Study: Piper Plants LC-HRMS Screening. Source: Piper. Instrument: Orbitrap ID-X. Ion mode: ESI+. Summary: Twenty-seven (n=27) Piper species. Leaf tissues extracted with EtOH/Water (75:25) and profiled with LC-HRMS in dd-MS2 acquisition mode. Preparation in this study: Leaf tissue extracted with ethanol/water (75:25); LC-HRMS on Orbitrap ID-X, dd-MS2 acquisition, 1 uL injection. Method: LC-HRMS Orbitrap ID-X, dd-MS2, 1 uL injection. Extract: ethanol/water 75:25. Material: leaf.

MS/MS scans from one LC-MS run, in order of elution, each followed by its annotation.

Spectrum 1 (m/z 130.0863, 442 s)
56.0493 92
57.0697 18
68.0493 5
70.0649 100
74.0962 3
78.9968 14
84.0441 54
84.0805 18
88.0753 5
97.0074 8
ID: Ion formula C6H12NO2+; adduct and structure open. This ion alone may not settle the call.
Fragment ions: 88.0753 C4H10NO+ (C2H2O lost); 84.0805 C5H10N+ (CH2O2 lost); 84.0441 C4H6NO+ (C2H6O lost); 70.0649 C4H8N+ (C2H4O2 lost); 68.0493 C4H6N+ (C2H6O2 lost); 57.0697 C4H9+ (C2H3NO2 lost); 56.0493 C3H6N+ (C3H6O2 lost)

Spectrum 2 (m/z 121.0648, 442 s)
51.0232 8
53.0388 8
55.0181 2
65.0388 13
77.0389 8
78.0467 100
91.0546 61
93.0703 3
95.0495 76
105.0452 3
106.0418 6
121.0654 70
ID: Ion formula C8H9O+; adduct and structure open.
Fragment ions: 121.0654 C8H9O+ (precursor); 95.0495 C6H7O+ (C2H2 lost); 91.0546 C7H7+ (CH2O lost); 78.0467 C6H6+•; 77.0389 C6H5+ (C2H4O lost); 65.0388 C5H5+ (C3H4O lost); 53.0388 C4H5+ (C4H4O lost); 51.0232 C4H3+ (C4H6O lost)

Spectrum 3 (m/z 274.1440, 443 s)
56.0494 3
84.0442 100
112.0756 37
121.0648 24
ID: Ion formula C16H20NO3+; adduct and structure open.
Fragment ions: 121.0648 C8H9O+; 112.0756 C6H10NO+; 84.0442 C4H6NO+

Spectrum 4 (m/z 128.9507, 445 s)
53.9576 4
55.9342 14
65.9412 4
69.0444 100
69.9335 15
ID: Unassigned.

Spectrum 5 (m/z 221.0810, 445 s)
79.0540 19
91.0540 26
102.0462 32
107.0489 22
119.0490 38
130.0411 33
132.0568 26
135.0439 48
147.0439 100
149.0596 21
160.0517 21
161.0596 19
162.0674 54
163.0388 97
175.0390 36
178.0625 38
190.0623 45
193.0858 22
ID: Ion formula C12H13O4+; adduct and structure open. Class: Cinnamic acids and derivatives. Possibly formed in the source.
Fragment ions: 193.0858 C11H13O3+ (CO lost); 190.0623 C11H10O3+•; 178.0625 C10H10O3+•; 175.0390 C10H7O3+ (C2H6O lost); 163.0388 C9H7O3+ (C3H6O lost); 162.0674 C10H10O2+•; 161.0596 C10H9O2+ (C2H4O2 lost); 160.0517 C10H8O2+•; 149.0596 C9H9O2+ (C3H4O2 lost); 147.0439 C9H7O2+ (C3H6O2 lost); 135.0439 C8H7O2+ (C4H6O2 lost); 132.0568 C9H8O+•; 130.0411 C9H6O+•; 119.0490 C8H7O+; 107.0489 C7H7O+; 102.0462 C8H6+•; 91.0540 C7H7+; 79.0540 C6H7+

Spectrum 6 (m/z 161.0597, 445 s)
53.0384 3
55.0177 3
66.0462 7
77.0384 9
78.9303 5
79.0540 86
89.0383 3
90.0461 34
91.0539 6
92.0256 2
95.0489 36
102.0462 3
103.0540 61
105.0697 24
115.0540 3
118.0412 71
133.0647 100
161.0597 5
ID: Ion formula C10H9O2+; adduct and structure open. Class: Cinnamic acids and derivatives. Possibly formed in the source.
Fragment ions: 161.0597 C10H9O2+ (precursor); 133.0647 C9H9O+ (CO lost); 118.0412 C8H6O+•; 105.0697 C8H9+ (C2O2 lost); 103.0540 C8H7+ (C2H2O2 lost); 95.0489 C6H7O+ (C4H2O lost); 91.0539 C7H7+ (C3H2O2 lost); 90.0461 C7H6+•; 79.0540 C6H7+ (C4H2O2 lost); 77.0384 C6H5+ (C4H4O2 lost)

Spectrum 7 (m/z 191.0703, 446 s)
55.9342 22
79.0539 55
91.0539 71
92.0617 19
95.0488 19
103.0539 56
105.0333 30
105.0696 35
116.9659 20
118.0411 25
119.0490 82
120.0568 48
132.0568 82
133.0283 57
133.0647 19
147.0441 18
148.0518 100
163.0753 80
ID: Ion formula C11H11O3+; adduct and structure open. Class: Cinnamic acids and derivatives.
Fragment ions: 163.0753 C10H11O2+ (CO lost); 148.0518 C9H8O2+•; 147.0441 C9H7O2+ (C2H4O lost); 133.0647 C9H9O+ (C2H2O2 lost); 133.0283 C8H5O2+ (C3H6O lost); 132.0568 C9H8O+•; 120.0568 C8H8O+•; 119.0490 C8H7O+ (C3H4O2 lost); 118.0411 C8H6O+•; 105.0696 C8H9+ (C3H2O3 lost); 105.0333 C7H5O+ (C4H6O2 lost); 103.0539 C8H7+ (C3H4O3 lost); 95.0488 C6H7O+ (C5H4O2 lost); 92.0617 C7H8+•; 91.0539 C7H7+; 79.0539 C6H7+

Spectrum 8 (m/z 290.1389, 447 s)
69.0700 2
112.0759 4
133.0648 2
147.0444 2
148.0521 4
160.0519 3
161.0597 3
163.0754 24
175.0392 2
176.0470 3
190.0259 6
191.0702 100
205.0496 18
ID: Ion formula C16H20NO4+; adduct and structure open. Class: Cinnamic acids and derivatives.
Fragment ions: 205.0496 C11H9O4+ (C5H11N lost); 191.0702 C11H11O3+ (C5H9NO lost); 163.0754 C10H11O2+

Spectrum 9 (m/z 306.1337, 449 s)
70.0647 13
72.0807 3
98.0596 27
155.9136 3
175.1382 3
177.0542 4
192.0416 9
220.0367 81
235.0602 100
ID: Ion formula C16H20NO5+; adduct and structure open.
Fragment ions: 235.0602 C12H11O5+ (C4H9N lost); 220.0367 C11H8O5+•; 98.0596 C5H8NO+; 70.0647 C4H8N+

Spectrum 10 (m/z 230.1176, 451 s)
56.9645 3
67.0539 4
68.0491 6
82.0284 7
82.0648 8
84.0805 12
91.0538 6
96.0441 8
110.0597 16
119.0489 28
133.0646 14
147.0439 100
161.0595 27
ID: Ion formula C14H16NO2+; adduct and structure open. Class: Cinnamic acids and derivatives.
Fragment ions: 161.0595 C10H9O2+ (C4H7N lost); 147.0439 C9H7O2+ (C5H9N lost); 133.0646 C9H9O+ (C5H7NO lost); 119.0489 C8H7O+; 110.0597 C6H8NO+; 96.0441 C5H6NO+; 91.0538 C7H7+; 84.0805 C5H10N+; 82.0648 C5H8N+; 82.0284 C4H4NO+; 68.0491 C4H6N+; 67.0539 C5H7+

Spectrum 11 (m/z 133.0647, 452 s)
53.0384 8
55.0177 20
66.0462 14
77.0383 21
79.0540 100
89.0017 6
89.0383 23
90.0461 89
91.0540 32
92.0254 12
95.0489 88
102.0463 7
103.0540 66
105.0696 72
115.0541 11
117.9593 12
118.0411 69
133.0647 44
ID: Ion formula C9H9O+; adduct and structure open. Class: Phenol ethers. Possibly formed in the source.
Fragment ions: 133.0647 C9H9O+ (precursor); 118.0411 C8H6O+•; 115.0541 C9H7+ (H2O lost); 105.0696 C8H9+ (CO lost); 103.0540 C8H7+ (CH2O lost); 95.0489 C6H7O+ (C3H2 lost); 92.0254 C6H4O+•; 91.0540 C7H7+ (C2H2O lost); 90.0461 C7H6+•; 89.0383 C7H5+ (C2H4O lost); 79.0540 C6H7+ (C3H2O lost); 77.0383 C6H5+ (C3H4O lost); 55.0177 C3H3O+ (C6H6 lost); 53.0384 C4H5+ (C5H4O lost)

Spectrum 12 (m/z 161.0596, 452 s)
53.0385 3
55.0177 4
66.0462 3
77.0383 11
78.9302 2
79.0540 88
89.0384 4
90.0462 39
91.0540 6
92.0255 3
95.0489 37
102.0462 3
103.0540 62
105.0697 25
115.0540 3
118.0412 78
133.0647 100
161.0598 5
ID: Ion formula C10H9O2+; adduct and structure open.
Fragment ions: 161.0598 C10H9O2+ (precursor); 133.0647 C9H9O+ (CO lost); 118.0412 C8H6O+•; 105.0697 C8H9+ (C2O2 lost); 103.0540 C8H7+ (C2H2O2 lost); 95.0489 C6H7O+ (C4H2O lost); 91.0540 C7H7+ (C3H2O2 lost); 90.0462 C7H6+•; 89.0384 C7H5+ (C3H4O2 lost); 79.0540 C6H7+ (C4H2O2 lost); 77.0383 C6H5+ (C4H4O2 lost)

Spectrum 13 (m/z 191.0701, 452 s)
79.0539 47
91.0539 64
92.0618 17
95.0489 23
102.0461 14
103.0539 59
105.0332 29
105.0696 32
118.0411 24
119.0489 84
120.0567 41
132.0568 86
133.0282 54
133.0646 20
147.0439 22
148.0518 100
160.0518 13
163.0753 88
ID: Ion formula C11H11O3+; adduct and structure open. Class: Cinnamic acids and derivatives.
Fragment ions: 163.0753 C10H11O2+ (CO lost); 160.0518 C10H8O2+•; 148.0518 C9H8O2+•; 147.0439 C9H7O2+ (C2H4O lost); 133.0646 C9H9O+ (C2H2O2 lost); 133.0282 C8H5O2+ (C3H6O lost); 132.0568 C9H8O+•; 120.0567 C8H8O+•; 119.0489 C8H7O+ (C3H4O2 lost); 118.0411 C8H6O+•; 105.0696 C8H9+ (C3H2O3 lost); 105.0332 C7H5O+ (C4H6O2 lost); 103.0539 C8H7+ (C3H4O3 lost); 102.0461 C8H6+•; 95.0489 C6H7O+ (C5H4O2 lost); 92.0618 C7H8+•; 91.0539 C7H7+; 79.0539 C6H7+

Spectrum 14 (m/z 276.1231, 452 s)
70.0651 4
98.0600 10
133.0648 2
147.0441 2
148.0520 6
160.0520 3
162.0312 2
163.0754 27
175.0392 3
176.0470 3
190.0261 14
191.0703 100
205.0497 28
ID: Ion formula C15H18NO4+; adduct and structure open.
Fragment ions: 205.0497 C11H9O4+ (C4H9N lost); 191.0703 C11H11O3+ (C4H7NO lost); 190.0261 C10H6O4+•; 163.0754 C10H11O2+; 98.0600 C5H8NO+

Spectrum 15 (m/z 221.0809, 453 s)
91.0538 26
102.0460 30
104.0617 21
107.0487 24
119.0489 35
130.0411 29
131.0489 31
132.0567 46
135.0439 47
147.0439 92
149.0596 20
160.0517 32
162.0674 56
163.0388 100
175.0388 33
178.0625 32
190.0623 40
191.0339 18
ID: Ion formula C12H13O4+; adduct and structure open. Class: Cinnamic acids and derivatives. Possibly formed in the source.
Fragment ions: 191.0339 C10H7O4+ (C2H6 lost); 190.0623 C11H10O3+•; 178.0625 C10H10O3+•; 175.0388 C10H7O3+ (C2H6O lost); 163.0388 C9H7O3+ (C3H6O lost); 162.0674 C10H10O2+•; 160.0517 C10H8O2+•; 149.0596 C9H9O2+ (C3H4O2 lost); 147.0439 C9H7O2+ (C3H6O2 lost); 135.0439 C8H7O2+ (C4H6O2 lost); 132.0567 C9H8O+•; 131.0489 C9H7O+ (C3H6O3 lost); 130.0411 C9H6O+•; 119.0489 C8H7O+; 107.0487 C7H7O+; 104.0617 C8H8+•; 102.0460 C8H6+•; 91.0538 C7H7+

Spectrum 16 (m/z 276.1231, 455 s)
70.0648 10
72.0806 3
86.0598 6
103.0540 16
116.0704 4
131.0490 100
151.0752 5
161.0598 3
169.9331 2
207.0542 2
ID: C15H18NO4+; most likely C15H17NO4 as [M+H]+. No structure assigned.
Fragment ions: 151.0752 C9H11O2+; 131.0490 C9H7O+; 103.0540 C8H7+; 86.0598 C4H8NO+; 70.0648 C4H8N+
Structure candidates for C15H17NO4 [M+H]+, most likely first: 4-(1,3-benzodioxol-5-yl)-1-morpholin-4-ylbut-3-en-1-one, O=C(CC=Cc1ccc2c(c1)OCO2)N1CCOCC1, p=9%; O=C(N1CCOCC1)C1(c2ccc3c(c2)OCO3)CC1, p=7%; other, p=84%

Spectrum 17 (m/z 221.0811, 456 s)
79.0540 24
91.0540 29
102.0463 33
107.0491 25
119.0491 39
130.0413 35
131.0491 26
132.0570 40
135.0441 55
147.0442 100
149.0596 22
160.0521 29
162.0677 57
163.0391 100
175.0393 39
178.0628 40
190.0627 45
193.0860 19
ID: Ion formula C12H13O4+; adduct and structure open. Class: Cinnamic acids and derivatives. Possibly formed in the source.
Fragment ions: 193.0860 C11H13O3+ (CO lost); 190.0627 C11H10O3+•; 178.0628 C10H10O3+•; 175.0393 C10H7O3+ (C2H6O lost); 163.0391 C9H7O3+ (C3H6O lost); 162.0677 C10H10O2+•; 160.0521 C10H8O2+•; 149.0596 C9H9O2+ (C3H4O2 lost); 147.0442 C9H7O2+ (C3H6O2 lost); 135.0441 C8H7O2+ (C4H6O2 lost); 132.0570 C9H8O+•; 131.0491 C9H7O+ (C3H6O3 lost); 130.0413 C9H6O+•; 119.0491 C8H7O+; 107.0491 C7H7O+; 102.0463 C8H6+•; 91.0540 C7H7+; 79.0540 C6H7+

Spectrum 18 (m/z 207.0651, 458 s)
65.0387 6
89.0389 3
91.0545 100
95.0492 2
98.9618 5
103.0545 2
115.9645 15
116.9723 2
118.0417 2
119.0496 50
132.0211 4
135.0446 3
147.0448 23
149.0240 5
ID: Ion formula C11H11O4+; adduct and structure open. Class: Cinnamic acids and derivatives. Possibly formed in the source.
Fragment ions: 149.0240 C8H5O3+ (C3H6O lost); 119.0496 C8H7O+ (C3H4O3 lost); 91.0545 C7H7+; 65.0387 C5H5+

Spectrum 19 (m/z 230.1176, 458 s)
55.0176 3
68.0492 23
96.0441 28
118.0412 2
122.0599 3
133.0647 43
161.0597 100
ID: Level 3: related to the [M+H]+ ion of Piperlotine A, COc1ccc(C=CC(=O)N2CCCC2)cc1, with -H2 (-2.0157 Da). Formula C14H15NO2, [M+H]+. Most simply two fewer hydrogens (one more ring or double bond), position undetermined. The formula is firmer than the structure.
Fragment ions: 161.0597 C10H9O2+ (C4H7N lost); 133.0647 C9H9O+ (C5H7NO lost); 122.0599 C7H8NO+; 96.0441 C5H6NO+; 68.0492 C4H6N+; 55.0176 C3H3O+

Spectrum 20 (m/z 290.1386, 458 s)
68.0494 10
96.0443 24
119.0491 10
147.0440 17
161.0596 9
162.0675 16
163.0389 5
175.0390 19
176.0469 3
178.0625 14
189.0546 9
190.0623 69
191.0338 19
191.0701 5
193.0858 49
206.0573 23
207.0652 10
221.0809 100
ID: C16H20NO4+; most likely C16H19NO4 as [M+H]+. No structure assigned. Class: Cinnamic acids and derivatives.
Fragment ions: 221.0809 C12H13O4+ (C4H7N lost); 207.0652 C11H11O4+ (C5H9N lost); 206.0573 C11H10O4+•; 193.0858 C11H13O3+ (C5H7NO lost); 191.0701 C11H11O3+ (C5H9NO lost); 191.0338 C10H7O4+ (C6H13N lost); 190.0623 C11H10O3+•; 189.0546 C11H9O3+; 178.0625 C10H10O3+•; 175.0390 C10H7O3+; 163.0389 C9H7O3+; 162.0675 C10H10O2+•; 161.0596 C10H9O2+; 147.0440 C9H7O2+; 119.0491 C8H7O+; 96.0443 C5H6NO+; 68.0494 C4H6N+

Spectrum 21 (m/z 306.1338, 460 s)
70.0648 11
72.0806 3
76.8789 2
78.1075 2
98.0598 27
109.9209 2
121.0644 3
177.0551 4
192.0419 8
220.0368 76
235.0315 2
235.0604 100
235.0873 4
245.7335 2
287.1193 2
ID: Ion formula C16H20NO5+; adduct and structure open.
Fragment ions: 235.0604 C12H11O5+ (C4H9N lost); 220.0368 C11H8O5+•; 98.0598 C5H8NO+; 70.0648 C4H8N+

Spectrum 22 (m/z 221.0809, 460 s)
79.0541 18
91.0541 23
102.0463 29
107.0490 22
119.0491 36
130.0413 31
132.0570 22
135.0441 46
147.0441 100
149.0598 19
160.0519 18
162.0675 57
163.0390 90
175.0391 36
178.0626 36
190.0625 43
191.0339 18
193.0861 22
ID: Ion formula C12H13O4+; adduct and structure open. Class: Cinnamic acids and derivatives. May be an in-source fragment of 20.
Fragment ions: 193.0861 C11H13O3+ (CO lost); 191.0339 C10H7O4+ (C2H6 lost); 190.0625 C11H10O3+•; 178.0626 C10H10O3+•; 175.0391 C10H7O3+ (C2H6O lost); 163.0390 C9H7O3+ (C3H6O lost); 162.0675 C10H10O2+•; 160.0519 C10H8O2+•; 149.0598 C9H9O2+ (C3H4O2 lost); 147.0441 C9H7O2+ (C3H6O2 lost); 135.0441 C8H7O2+ (C4H6O2 lost); 132.0570 C9H8O+•; 130.0413 C9H6O+•; 119.0491 C8H7O+; 107.0490 C7H7O+; 102.0463 C8H6+•; 91.0541 C7H7+; 79.0541 C6H7+

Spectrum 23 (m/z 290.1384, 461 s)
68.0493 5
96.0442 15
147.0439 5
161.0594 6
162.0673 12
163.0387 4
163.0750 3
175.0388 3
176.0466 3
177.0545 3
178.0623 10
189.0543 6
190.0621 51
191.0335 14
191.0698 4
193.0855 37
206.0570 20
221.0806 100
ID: C16H20NO4+; most likely C16H19NO4 as [M+H]+. No structure assigned. Class: Cinnamic acids and derivatives.
Fragment ions: 221.0806 C12H13O4+ (C4H7N lost); 206.0570 C11H10O4+•; 193.0855 C11H13O3+ (C5H7NO lost); 191.0335 C10H7O4+ (C6H13N lost); 190.0621 C11H10O3+•; 189.0543 C11H9O3+; 178.0623 C10H10O3+•; 162.0673 C10H10O2+•; 161.0594 C10H9O2+; 147.0439 C9H7O2+; 96.0442 C5H6NO+; 68.0493 C4H6N+

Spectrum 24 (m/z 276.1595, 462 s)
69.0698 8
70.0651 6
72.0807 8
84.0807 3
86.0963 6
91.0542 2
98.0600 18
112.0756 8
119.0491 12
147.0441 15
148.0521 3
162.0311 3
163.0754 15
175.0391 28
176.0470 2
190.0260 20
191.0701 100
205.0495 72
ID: C16H22NO3+; most likely C16H21NO3 as [M+H]+. No structure assigned. Class: Cinnamic acids and derivatives.
Fragment ions: 191.0701 C11H11O3+ (C5H11N lost); 175.0391 C10H7O3+; 163.0754 C10H11O2+; 147.0441 C9H7O2+; 119.0491 C8H7O+; 112.0756 C6H10NO+; 98.0600 C5H8NO+; 86.0963 C5H12N+; 72.0807 C4H10N+; 70.0651 C4H8N+; 69.0698 C5H9+

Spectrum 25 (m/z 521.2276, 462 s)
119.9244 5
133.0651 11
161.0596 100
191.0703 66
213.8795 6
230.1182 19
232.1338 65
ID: Unknown.

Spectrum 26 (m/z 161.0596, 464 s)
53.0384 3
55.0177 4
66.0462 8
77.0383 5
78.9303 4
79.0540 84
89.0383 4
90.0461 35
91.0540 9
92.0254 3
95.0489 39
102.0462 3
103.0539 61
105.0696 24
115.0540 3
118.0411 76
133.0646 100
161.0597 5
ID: Ion formula C10H9O2+; adduct and structure open. Possibly formed in the source.
Fragment ions: 161.0597 C10H9O2+ (precursor); 133.0646 C9H9O+ (CO lost); 118.0411 C8H6O+•; 105.0696 C8H9+ (C2O2 lost); 103.0539 C8H7+ (C2H2O2 lost); 95.0489 C6H7O+ (C4H2O lost); 91.0540 C7H7+ (C3H2O2 lost); 90.0461 C7H6+•; 89.0383 C7H5+ (C3H4O2 lost); 79.0540 C6H7+ (C4H2O2 lost); 77.0383 C6H5+ (C4H4O2 lost)

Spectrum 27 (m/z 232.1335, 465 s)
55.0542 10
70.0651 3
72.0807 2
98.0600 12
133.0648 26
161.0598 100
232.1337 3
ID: Ion formula C14H18NO2+; adduct and structure open. Class: Cinnamic acids and derivatives.
Fragment ions: 232.1337 C14H18NO2+ (precursor); 161.0598 C10H9O2+ (C4H9N lost); 133.0648 C9H9O+ (C5H9NO lost); 98.0600 C5H8NO+; 55.0542 C4H7+

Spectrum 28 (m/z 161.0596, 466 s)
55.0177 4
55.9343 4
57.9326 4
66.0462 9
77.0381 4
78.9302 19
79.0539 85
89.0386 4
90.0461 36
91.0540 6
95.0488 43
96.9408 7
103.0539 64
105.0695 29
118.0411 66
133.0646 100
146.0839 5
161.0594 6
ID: Ion formula C10H9O2+; adduct and structure open. Class: Cinnamic acids and derivatives. Possibly formed in the source.
Fragment ions: 161.0594 C10H9O2+ (precursor); 133.0646 C9H9O+ (CO lost); 118.0411 C8H6O+•; 105.0695 C8H9+ (C2O2 lost); 103.0539 C8H7+ (C2H2O2 lost); 95.0488 C6H7O+ (C4H2O lost); 91.0540 C7H7+ (C3H2O2 lost); 90.0461 C7H6+•; 79.0539 C6H7+ (C4H2O2 lost)

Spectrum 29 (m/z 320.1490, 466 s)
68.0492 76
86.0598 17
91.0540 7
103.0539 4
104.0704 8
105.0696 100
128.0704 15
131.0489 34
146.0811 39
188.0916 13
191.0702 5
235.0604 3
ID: C17H22NO5+; most likely C17H21NO5 as [M+H]+. No structure assigned.
Fragment ions: 191.0702 C11H11O3+; 188.0916 C8H14NO4+; 146.0811 C6H12NO3+; 131.0489 C9H7O+; 128.0704 C6H10NO2+; 105.0696 C8H9+; 104.0704 C4H10NO2+; 91.0540 C7H7+; 86.0598 C4H8NO+; 68.0492 C4H6N+
Structure candidates for C17H21NO5 [M+H]+, most likely first: CC(=O)OC1CN(C(=O)CCc2ccccc2)CC1OC(C)=O (in silico), p=16%; other, p=84%
